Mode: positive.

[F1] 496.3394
86.0968 8 C5H12N+
104.1072 78 C5H14NO+
184.0730 100 C5H15NO4P+
478.3293 10 C24H49NO6P+ loss of H2O
496.3387 32 C24H51NO7P+ precursor
Which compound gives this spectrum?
lysophosphatidylcholine; LPC 16:0; C24H50NO7P; [M+H]+. It comes off at 408 s.

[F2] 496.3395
86.0968 6 C5H12N+
104.1072 77 C5H14NO+
184.0730 100 C5H15NO4P+
313.2726 4
478.3286 12 C24H49NO6P+ loss of H2O
496.3393 29 C24H51NO7P+ precursor
Best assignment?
Level 3: LPC 16:0 | C24H50NO7P | [M+H]+. It comes off at 409 s.

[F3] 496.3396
86.0968 8 C5H12N+
104.1072 77 C5H14NO+
184.0730 100 C5H15NO4P+
478.3290 11 C24H49NO6P+ loss of H2O
496.3391 29 C24H51NO7P+ precursor
Identity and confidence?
Lipid: LPC 16:0 (C24H50NO7P, [M+H]+). It comes off at 410 s.

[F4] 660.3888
109.1014 8 C8H13+
133.1009 8 C10H13+
135.1166 8 C10H15+
159.1165 8 C12H15+
164.0702 25 C9H10NO2+
173.1321 7 C13H17+
187.1480 17 C14H19+
192.0658 13 C10H10NO3+
210.0757 67 C10H12NO4+
213.1630 7 C16H21+
215.1791 9 C16H23+
229.1954 7 C17H25+
241.1946 8 C18H25+
253.1943 9 C19H25+
291.2111 7 C22H27+
294.0959 7 C14H16NO6+
295.2419 12 C22H31+
297.2574 15 C22H33+
337.8380 7
624.3652 17
642.3779 45 C40H52NO6+ loss of H2O
660.3881 100 C40H54NO7+ precursor
Which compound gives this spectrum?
Best ion formula, uncertain: C40H54NO7+. It comes off at 410 s.

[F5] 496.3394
86.0968 7 C5H12N+
104.1072 81 C5H14NO+
184.0730 100 C5H15NO4P+
313.2717 3
478.3273 11 C24H49NO6P+ loss of H2O
496.3394 30 C24H51NO7P+ precursor
Which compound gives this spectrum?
Level 3: LPC 16:0 | C24H50NO7P | [M+H]+. It comes off at 411 s.

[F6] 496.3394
86.0968 6 C5H12N+
104.1072 76 C5H14NO+
184.0730 100 C5H15NO4P+
313.2728 3
478.3285 11 C24H49NO6P+ loss of H2O
496.3390 29 C24H51NO7P+ precursor
Which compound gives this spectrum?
LPC 16:0, C24H50NO7P, [M+H]+; lysophosphatidylcholine by its class-specific fragments. It comes off at 412 s.

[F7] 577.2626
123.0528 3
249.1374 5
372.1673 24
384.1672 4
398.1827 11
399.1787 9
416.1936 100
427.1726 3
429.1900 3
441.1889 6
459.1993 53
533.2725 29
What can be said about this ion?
No annotation. It comes off at 413 s.

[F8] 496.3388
86.0968 7 C5H12N+
104.1072 76 C5H14NO+
184.0730 100 C5H15NO4P+
478.3282 11 C24H49NO6P+ loss of H2O
496.3389 31 C24H51NO7P+ precursor
What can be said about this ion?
Level 3: LPC 16:0 | C24H50NO7P | [M+H]+. Branching and the place of the chain on the backbone are not determined. It comes off at 414 s.

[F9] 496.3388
86.0968 8 C5H12N+
104.1072 80 C5H14NO+
184.0730 100 C5H15NO4P+
313.2735 3
478.3282 10 C24H49NO6P+ loss of H2O
496.3391 31 C24H51NO7P+ precursor
What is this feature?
Fragments are those of a lysophosphatidylcholine. Mass fits LPC 16:0, C24H50NO7P, as [M+H]+. It comes off at 415 s.

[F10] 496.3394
86.0968 8 C5H12N+
104.1072 83 C5H14NO+
184.0731 100 C5H15NO4P+
313.2740 3
478.3287 11 C24H49NO6P+ loss of H2O
496.3392 34 C24H51NO7P+ precursor
Which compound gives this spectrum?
Lipid: LPC 16:0 (C24H50NO7P, [M+H]+). It comes off at 416 s.

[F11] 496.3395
86.0968 7 C5H12N+
104.1072 79 C5H14NO+
184.0730 100 C5H15NO4P+
313.2734 3
478.3287 10 C24H49NO6P+ loss of H2O
496.3390 31 C24H51NO7P+ precursor
What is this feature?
Fragments are those of a lysophosphatidylcholine. Mass fits LPC 16:0, C24H50NO7P, as [M+H]+. It comes off at 417 s.

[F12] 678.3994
121.1014 7 C9H13+
135.1168 7 C10H15+
139.0752 8 C8H11O2+
147.1169 6 C11H15+
164.0703 58 C9H10NO2+
173.1325 6 C13H17+
187.1487 6 C14H19+
192.0658 11 C10H10NO3+
210.0758 100 C10H12NO4+
215.1796 9 C16H23+
229.1943 8 C17H25+
241.1949 7 C18H25+
253.1948 7 C19H25+
294.0966 13 C14H16NO6+
295.2414 10 C22H31+
297.2586 10
332.1134 9 C17H18NO6+
423.3258 7 C29H43O2+
624.3668 9 C40H50NO5+ loss of 3 H2O
642.3740 15
660.3878 47 C40H54NO7+ loss of H2O
678.4006 13 C40H56NO8+ precursor
What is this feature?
Best ion formula, uncertain: C40H56NO8+. It comes off at 418 s.

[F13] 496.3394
86.0968 7 C5H12N+
104.1072 78 C5H14NO+
184.0730 100 C5H15NO4P+
313.2730 3
478.3292 9 C24H49NO6P+ loss of H2O
496.3391 28 C24H51NO7P+ precursor
What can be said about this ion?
Lipid: LPC 16:0 (C24H50NO7P, [M+H]+). It comes off at 418 s.

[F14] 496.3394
86.0968 7 C5H12N+
104.1072 79 C5H14NO+
184.0730 100 C5H15NO4P+
313.2734 3
478.3282 10 C24H49NO6P+ loss of H2O
496.3390 30 C24H51NO7P+ precursor
Best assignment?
[M+H]+ of LPC 16:0, C24H50NO7P (rule-based lipid annotation). It comes off at 420 s.

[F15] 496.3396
86.0968 6 C5H12N+
104.1072 78 C5H14NO+
184.0730 100 C5H15NO4P+
478.3293 10 C24H49NO6P+ loss of H2O
496.3391 31 C24H51NO7P+ precursor
What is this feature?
LPC 16:0, C24H50NO7P, [M+H]+; lysophosphatidylcholine by its class-specific fragments. It comes off at 421 s.

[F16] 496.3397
86.0968 8 C5H12N+
104.1072 78 C5H14NO+
184.0730 100 C5H15NO4P+
313.2731 4
478.3291 10 C24H49NO6P+ loss of H2O
496.3393 29 C24H51NO7P+ precursor
Identity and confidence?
lysophosphatidylcholine; LPC 16:0; C24H50NO7P; [M+H]+. The spectrum gives chain length, not branching or attachment site. It comes off at 422 s.

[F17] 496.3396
86.0969 6 C5H12N+
104.1072 83 C5H14NO+
184.0730 100 C5H15NO4P+
478.3286 12 C24H49NO6P+ loss of H2O
496.3387 32 C24H51NO7P+ precursor
Annotation?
LPC 16:0, C24H50NO7P, [M+H]+; lysophosphatidylcholine by its class-specific fragments. It comes off at 424 s.

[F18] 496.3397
86.0968 7 C5H12N+
104.1072 79 C5H14NO+
184.0730 100 C5H15NO4P+
313.2722 3
478.3290 10 C24H49NO6P+ loss of H2O
Identity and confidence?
[M+H]+ of LPC 16:0, C24H50NO7P (rule-based lipid annotation). It comes off at 425 s.

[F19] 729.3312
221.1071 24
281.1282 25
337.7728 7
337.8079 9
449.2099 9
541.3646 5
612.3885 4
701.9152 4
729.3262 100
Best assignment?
Unknown. It comes off at 426 s.

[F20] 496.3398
86.0968 7 C5H12N+
104.1072 86 C5H14NO+
184.0730 100 C5H15NO4P+
478.3278 10 C24H49NO6P+ loss of H2O
496.3381 37 C24H51NO7P+ precursor
Best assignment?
Lipid: LPC 16:0 (C24H50NO7P, [M+H]+). It comes off at 427 s.

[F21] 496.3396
86.0969 6 C5H12N+
104.1072 83 C5H14NO+
184.0731 100 C5H15NO4P+
313.2726 3
478.3289 11 C24H49NO6P+ loss of H2O
496.3390 32 C24H51NO7P+ precursor
Identity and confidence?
LPC 16:0, C24H50NO7P, [M+H]+; lysophosphatidylcholine by its class-specific fragments. It comes off at 428 s.

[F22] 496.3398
86.0967 9 C5H12N+
104.1072 81 C5H14NO+
184.0730 100 C5H15NO4P+
313.2730 5 C19H37O3+
478.3290 10 C24H49NO6P+ loss of H2O
496.3392 30 C24H51NO7P+ precursor
What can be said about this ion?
Lipid: LPC 16:0 (C24H50NO7P, [M+H]+). It comes off at 429 s.

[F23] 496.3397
86.0968 7 C5H12N+
104.1072 73 C5H14NO+
184.0730 100 C5H15NO4P+
313.2735 3
478.3278 9 C24H49NO6P+ loss of H2O
496.3385 27 C24H51NO7P+ precursor
What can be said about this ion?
lysophosphatidylcholine; LPC 16:0; C24H50NO7P; [M+H]+. It comes off at 430 s.

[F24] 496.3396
60.0815 4
86.0968 6 C5H12N+
104.1072 76 C5H14NO+
184.0730 100 C5H15NO4P+
313.2724 3
337.7982 4
478.3311 9
496.3399 27 C24H51NO7P+ precursor
Identity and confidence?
lysophosphatidylcholine; LPC 16:0; C24H50NO7P; [M+H]+. It comes off at 432 s.

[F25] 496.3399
60.0817 3
86.0973 5 C5H12N+
104.1071 80 C5H14NO+
184.0730 100 C5H15NO4P+
337.7848 3
426.1817 3
478.3289 10 C24H49NO6P+ loss of H2O
496.3395 32 C24H51NO7P+ precursor
Best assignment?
lysophosphatidylcholine; LPC 16:0; C24H50NO7P; [M+H]+. It comes off at 435 s.

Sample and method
Species: Phyla scaberrima
MS platform: Orbitrap Fusion
Study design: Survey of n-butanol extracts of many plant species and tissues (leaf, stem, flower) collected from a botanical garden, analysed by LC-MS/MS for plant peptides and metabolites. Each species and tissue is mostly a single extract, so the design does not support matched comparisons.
Setting: botanical garden, adult live plants
Material: stem
Dataset: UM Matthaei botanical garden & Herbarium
